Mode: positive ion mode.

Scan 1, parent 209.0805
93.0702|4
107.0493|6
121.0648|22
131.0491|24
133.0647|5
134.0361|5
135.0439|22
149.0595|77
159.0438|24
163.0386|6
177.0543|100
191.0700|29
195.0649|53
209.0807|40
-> Composition C11H13O4+; not identified further. RT 165 s.
Peaks:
93.0702 C7H9+
107.0493 C7H7O+
121.0648 C8H9O+ (C3H4O3 lost)
131.0491 C9H7O+ (C2H6O3 lost)
133.0647 C9H9O+ (C2H4O3 lost)
135.0439 C8H7O2+ (C3H6O2 lost)
149.0595 C9H9O2+ (C2H4O2 lost)
159.0438 C10H7O2+ (CH6O2 lost)
163.0386 C9H7O3+ (C2H6O lost)
177.0543 C10H9O3+ (CH4O lost)
191.0700 C11H11O3+ (H2O lost)
195.0649 C10H11O4+ (CH2 lost)
209.0807 C11H13O4+ (precursor)

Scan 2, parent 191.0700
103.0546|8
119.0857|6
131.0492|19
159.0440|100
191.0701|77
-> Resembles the [M+H-H2O]+ spectrum of Sinapyl alcohol (COc1cc(C=CCO)cc(OC)c1O, m/z 193.0859); the precursor differs by -H2. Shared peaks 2, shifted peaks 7. That gives C11H11O3+. Treat the relationship as a lead only. RT 170 s.
Peaks:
103.0546 C8H7+ (C3H4O3 lost)
119.0857 C9H11+ (C2O3 lost)
131.0492 C9H7O+ (C2H4O2 lost)
159.0440 C10H7O2+ (CH4O lost)
191.0701 C11H11O3+ (precursor)

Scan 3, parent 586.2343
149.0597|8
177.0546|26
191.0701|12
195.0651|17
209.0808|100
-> Likely formula C23H36O16 ([M+NH4]+, ion C23H40NO16+). Likely class: Prenol lipids. RT 172 s.
Peaks:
149.0597 C9H9O2+
177.0546 C10H9O3+
191.0701 C11H11O3+
195.0651 C10H11O4+
209.0808 C11H13O4+
Possible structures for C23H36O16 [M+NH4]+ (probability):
COC(=O)C1=COC(OC2OC(COC3OC(CO)C(O)C(O)C3O)C(O)C(O)C2O)C2C(C)(O)CCC12O (0.12)
COC(=O)C1=COC(OC2OC(COC3OC(CO)C(O)C(O)C3O)C(O)C(O)C2O)C2C(C)C(O)CC12O (0.06)
not listed (0.82)

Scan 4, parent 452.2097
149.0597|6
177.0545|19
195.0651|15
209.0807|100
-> Composition C17H35NNaO11+; not identified further. This ion alone may not settle the call. RT 170 s.
Peaks:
149.0597 C9H9O2+
177.0545 C10H9O3+
195.0651 C10H11O4+
209.0807 C11H13O4+

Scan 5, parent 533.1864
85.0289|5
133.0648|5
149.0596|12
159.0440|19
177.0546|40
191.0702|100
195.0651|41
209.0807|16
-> Composition C23H33O14+; not identified further. Likely class: Prenol lipids. RT 166 s.
Peaks:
85.0289 C4H5O2+
133.0648 C9H9O+
149.0596 C9H9O2+
159.0440 C10H7O2+
177.0546 C10H9O3+
191.0702 C11H11O3+
195.0651 C10H11O4+
209.0807 C11H13O4+
Possible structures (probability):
COC(=O)C1=COC(OC2OC(COC3OC(CO)C(O)C(O)C3O)C(O)C(O)C2O)C2C1C=CC2(C)O as [M+H-H2O]+ (in silico) (0.05)
COC(=O)C1=COC(OC2OC(CO)C(O)C(O)C2O)C2C1C=CC2(C)OC1OC(CO)C(O)C(O)C1O as [M+H-H2O]+ (in silico) (0.04)
COC(=O)C1=COC(OC2OC(COC(C)=O)C(O)C(O)C2O)C2C1C(OC(C)=O)CC2(C)OC(C)=O as [M+H]+ (0.03)
not listed (0.88)

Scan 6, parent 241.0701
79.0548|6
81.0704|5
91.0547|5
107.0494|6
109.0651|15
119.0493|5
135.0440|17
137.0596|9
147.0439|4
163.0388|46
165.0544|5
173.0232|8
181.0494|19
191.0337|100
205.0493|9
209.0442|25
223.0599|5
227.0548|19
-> Likely formula C11H12O6 ([M+H]+, ion C11H13O6+). RT 160 s.
Peaks:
79.0548 C6H7+
81.0704 C6H9+
91.0547 C7H7+
107.0494 C7H7O+
109.0651 C7H9O+
119.0493 C8H7O+
135.0440 C8H7O2+
137.0596 C8H9O2+
147.0439 C9H7O2+ (C2H6O4 lost)
163.0388 C9H7O3+ (C2H6O3 lost)
165.0544 C9H9O3+ (C2H4O3 lost)
181.0494 C9H9O4+ (C2H4O2 lost)
191.0337 C10H7O4+ (CH6O2 lost)
205.0493 C11H9O4+ (2 H2O lost)
209.0442 C10H9O5+ (CH4O lost)
223.0599 C11H11O5+ (H2O lost)
227.0548 C10H11O6+ (CH2 lost)

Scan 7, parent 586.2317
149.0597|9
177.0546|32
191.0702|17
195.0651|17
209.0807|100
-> Likely formula C23H36O16 ([M+NH4]+, ion C23H40NO16+). Likely class: Prenol lipids. RT 169 s.
Peaks:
149.0597 C9H9O2+
177.0546 C10H9O3+
191.0702 C11H11O3+
195.0651 C10H11O4+
209.0807 C11H13O4+
Possible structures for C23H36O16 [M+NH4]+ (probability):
COC(=O)C1=COC(OC2OC(COC3OC(CO)C(O)C(O)C3O)C(O)C(O)C2O)C2C(C)(O)CCC12O (0.12)
COC(=O)C1=COC(OC2OC(COC3OC(CO)C(O)C(O)C3O)C(O)C(O)C2O)C2C(C)C(O)CC12O (0.06)
not listed (0.82)

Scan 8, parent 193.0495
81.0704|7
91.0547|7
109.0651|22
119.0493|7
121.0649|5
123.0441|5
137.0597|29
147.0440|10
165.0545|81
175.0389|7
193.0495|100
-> Composition C10H9O4+; not identified further. May be an in-source fragment. RT 163 s.
Peaks:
91.0547 C7H7+
109.0651 C7H9O+ (C3O3 lost)
119.0493 C8H7O+ (C2H2O3 lost)
121.0649 C8H9O+ (C2O3 lost)
123.0441 C7H7O2+ (C3H2O2 lost)
137.0597 C8H9O2+ (C2O2 lost)
147.0440 C9H7O2+ (CH2O2 lost)
165.0545 C9H9O3+ (CO lost)
175.0389 C10H7O3+ (H2O lost)
193.0495 C10H9O4+ (precursor)

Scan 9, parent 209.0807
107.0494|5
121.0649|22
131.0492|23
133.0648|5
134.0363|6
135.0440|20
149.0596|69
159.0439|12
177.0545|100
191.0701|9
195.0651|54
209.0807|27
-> Composition C11H13O4+; not identified further. May be an in-source fragment. RT 170 s.
Peaks:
107.0494 C7H7O+
121.0649 C8H9O+ (C3H4O3 lost)
131.0492 C9H7O+ (C2H6O3 lost)
133.0648 C9H9O+ (C2H4O3 lost)
135.0440 C8H7O2+ (C3H6O2 lost)
149.0596 C9H9O2+ (C2H4O2 lost)
159.0439 C10H7O2+ (CH6O2 lost)
177.0545 C10H9O3+ (CH4O lost)
191.0701 C11H11O3+ (H2O lost)
195.0651 C10H11O4+ (CH2 lost)
209.0807 C11H13O4+ (precursor)

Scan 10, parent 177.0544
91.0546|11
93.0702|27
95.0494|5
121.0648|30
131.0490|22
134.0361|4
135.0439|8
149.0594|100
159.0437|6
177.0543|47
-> Composition C10H9O3+; not identified further. Likely class: Benzofurans. RT 168 s.
Peaks:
91.0546 C7H7+ (C3H2O3 lost)
93.0702 C7H9+ (C3O3 lost)
95.0494 C6H7O+ (C4H2O2 lost)
121.0648 C8H9O+ (C2O2 lost)
131.0490 C9H7O+ (CH2O2 lost)
135.0439 C8H7O2+ (C2H2O lost)
149.0594 C9H9O2+ (CO lost)
159.0437 C10H7O2+ (H2O lost)
177.0543 C10H9O3+ (precursor)

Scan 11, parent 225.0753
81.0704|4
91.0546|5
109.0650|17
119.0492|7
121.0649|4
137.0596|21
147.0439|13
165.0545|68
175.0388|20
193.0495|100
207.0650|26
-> Composition C11H13O5+; not identified further. RT 165 s.
Peaks:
81.0704 C6H9+
91.0546 C7H7+
109.0650 C7H9O+
119.0492 C8H7O+
121.0649 C8H9O+
137.0596 C8H9O2+ (C3H4O3 lost)
147.0439 C9H7O2+ (C2H6O3 lost)
165.0545 C9H9O3+ (C2H4O2 lost)
175.0388 C10H7O3+ (CH6O2 lost)
193.0495 C10H9O4+ (CH4O lost)
207.0650 C11H11O4+ (H2O lost)

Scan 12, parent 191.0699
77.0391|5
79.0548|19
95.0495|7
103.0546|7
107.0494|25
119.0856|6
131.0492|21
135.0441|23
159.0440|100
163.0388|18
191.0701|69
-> Composition C11H11O3+; not identified further. RT 165 s.
Peaks:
77.0391 C6H5+
79.0548 C6H7+
95.0495 C6H7O+ (C5H4O2 lost)
103.0546 C8H7+ (C3H4O3 lost)
107.0494 C7H7O+ (C4H4O2 lost)
119.0856 C9H11+ (C2O3 lost)
131.0492 C9H7O+ (C2H4O2 lost)
135.0441 C8H7O2+ (C3H4O lost)
159.0440 C10H7O2+ (CH4O lost)
163.0388 C9H7O3+ (C2H4 lost)
191.0701 C11H11O3+ (precursor)

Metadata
Source: Stachytarpheta cayennensis
Mass spectrometer: Q Exactive
Preparation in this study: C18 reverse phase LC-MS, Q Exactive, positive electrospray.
Sample: method: C18 reverse phase, positive mode, Q Exactive; material: plant; latitude and longitude as deposited: 21.63 N, 158.04 W; extract: methanol-water (4:1)
Title: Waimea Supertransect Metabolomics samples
